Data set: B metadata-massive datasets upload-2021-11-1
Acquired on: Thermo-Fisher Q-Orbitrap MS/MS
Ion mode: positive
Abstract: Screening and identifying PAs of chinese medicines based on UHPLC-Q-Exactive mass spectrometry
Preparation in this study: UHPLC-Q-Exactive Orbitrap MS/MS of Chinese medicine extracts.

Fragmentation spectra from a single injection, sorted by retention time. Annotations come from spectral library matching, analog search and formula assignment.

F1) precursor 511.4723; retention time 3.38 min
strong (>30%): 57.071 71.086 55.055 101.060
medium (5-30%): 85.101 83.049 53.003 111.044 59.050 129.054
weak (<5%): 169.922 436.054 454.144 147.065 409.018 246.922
The ion is C32H63O4+. Class: Fatty Acyls. Estimated probability 0.98.
Peaks:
- m/z 53.003 C3HO+
- m/z 55.055 C4H7+
- m/z 57.071 C4H9+
- m/z 59.050 C3H7O+
- m/z 71.086 C5H11+
- m/z 83.049 C5H7O+
- m/z 85.101 C6H13+
- m/z 101.060 C5H9O2+
- m/z 111.044 C6H7O2+
- m/z 129.054 C6H9O3+
- m/z 147.065 C6H11O4+

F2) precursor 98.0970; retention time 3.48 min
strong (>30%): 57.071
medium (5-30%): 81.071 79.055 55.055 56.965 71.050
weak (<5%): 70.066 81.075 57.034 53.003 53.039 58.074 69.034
The ion is C6H12N+. Estimated probability 0.91.
Peaks:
- m/z 55.055 C4H7+
- m/z 57.071 C4H9+
- m/z 81.071 C6H9+

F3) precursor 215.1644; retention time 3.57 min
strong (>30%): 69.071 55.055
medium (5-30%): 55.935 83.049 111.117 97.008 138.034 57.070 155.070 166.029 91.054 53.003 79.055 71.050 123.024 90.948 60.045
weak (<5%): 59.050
The ion is C12H23O3+. Estimated probability 0.98.
Peaks:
- m/z 53.003 C3HO+
- m/z 55.055 C4H7+
- m/z 57.070 C4H9+
- m/z 59.050 C3H7O+
- m/z 69.071 C5H9+
- m/z 71.050 C4H7O+
- m/z 79.055 C6H7+
- m/z 83.049 C5H7O+
- m/z 91.054 C7H7+
- m/z 111.117 C8H15+

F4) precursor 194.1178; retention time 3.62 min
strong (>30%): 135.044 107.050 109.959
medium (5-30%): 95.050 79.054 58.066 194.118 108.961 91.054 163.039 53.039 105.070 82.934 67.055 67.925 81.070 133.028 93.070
C11H16NO2+; most likely C11H15NO2 as [M+H]+. No structure assigned. Estimated probability 0.92.
Peaks:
- m/z 53.039 C4H5+
- m/z 58.066 C3H8N+
- m/z 67.055 C5H7+
- m/z 79.054 C6H7+
- m/z 81.070 C6H9+
- m/z 91.054 C7H7+
- m/z 93.070 C7H9+
- m/z 95.050 C6H7O+
- m/z 105.070 C8H9+
- m/z 107.050 C7H7O+
- m/z 135.044 C8H7O2+
- m/z 194.118 precursor

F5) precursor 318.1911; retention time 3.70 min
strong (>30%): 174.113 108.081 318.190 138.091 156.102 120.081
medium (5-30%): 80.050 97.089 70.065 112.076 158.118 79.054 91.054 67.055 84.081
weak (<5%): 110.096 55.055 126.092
C15H28NO6+; most likely C15H27NO6 as [M+H]+. No structure assigned. Class: Pyrrolizidines. Estimated probability 0.97.
Candidates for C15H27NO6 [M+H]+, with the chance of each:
- CC(C)C(O)(C(=O)OCC1CC[N+]2([O-])CCC(O)C12)C(C)O (0.29)
- CC(C)C(O)(C(=O)OC1CC[N+]2([O-])CCC(CO)C12)C(C)O (0.10)
- CC(C)C(O)(C(=O)OCC1(O)C(O)CN2CCCC21)C(C)O (in silico) (0.03)
- something else (0.58)
Peaks:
- m/z 55.055 C4H7+
- m/z 67.055 C5H7+
- m/z 70.065 C4H8N+
- m/z 79.054 C6H7+
- m/z 80.050 C5H6N+
- m/z 84.081 C5H10N+
- m/z 91.054 C7H7+
- m/z 108.081 C7H10N+
- m/z 110.096 C7H12N+
- m/z 112.076 C6H10NO+
- m/z 120.081 C8H10N+
- m/z 126.092 C7H12NO+
- m/z 138.091 C8H12NO+
- m/z 156.102 C8H14NO2+
- m/z 158.118 C8H16NO2+
- m/z 174.113 C8H16NO3+
- m/z 318.190 precursor

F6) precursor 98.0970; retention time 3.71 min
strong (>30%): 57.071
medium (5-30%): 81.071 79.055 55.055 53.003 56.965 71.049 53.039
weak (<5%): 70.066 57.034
The ion is C6H12N+. Estimated probability 0.91.
Peaks:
- m/z 53.039 C4H5+
- m/z 55.055 C4H7+
- m/z 57.071 C4H9+
- m/z 70.066 C4H8N+
- m/z 81.071 C6H9+

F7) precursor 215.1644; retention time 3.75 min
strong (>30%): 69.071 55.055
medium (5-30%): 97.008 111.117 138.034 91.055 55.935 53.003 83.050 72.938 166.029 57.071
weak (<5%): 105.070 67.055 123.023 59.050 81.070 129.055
The ion is C12H23O3+. Estimated probability 0.98.
Peaks:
- m/z 53.003 C3HO+
- m/z 55.055 C4H7+
- m/z 57.071 C4H9+
- m/z 59.050 C3H7O+
- m/z 67.055 C5H7+
- m/z 69.071 C5H9+
- m/z 81.070 C6H9+
- m/z 83.050 C5H7O+
- m/z 91.055 C7H7+
- m/z 105.070 C8H9+
- m/z 111.117 C8H15+
- m/z 129.055 C6H9O3+

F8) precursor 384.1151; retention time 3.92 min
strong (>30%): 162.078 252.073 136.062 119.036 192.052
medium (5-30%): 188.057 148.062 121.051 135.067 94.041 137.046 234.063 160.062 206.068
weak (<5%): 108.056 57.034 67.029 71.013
Formula C14H17N5O8, ion [M+H]+. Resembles S-N6-succinyladenosine (O=C(O)CC(Nc1ncnc2c1ncn2C1OC(CO)C(O)C1O)C(=O)O) but not peak for peak; possibly an isomer.
Peaks:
- m/z 119.036 C5H3N4+
- m/z 121.051 C5H5N4+
- m/z 135.067 C6H7N4+
- m/z 136.062 C5H6N5+
- m/z 148.062 C6H6N5+
- m/z 162.078 C7H8N5+
- m/z 206.068 C8H8N5O2+
- m/z 234.063 C9H8N5O3+
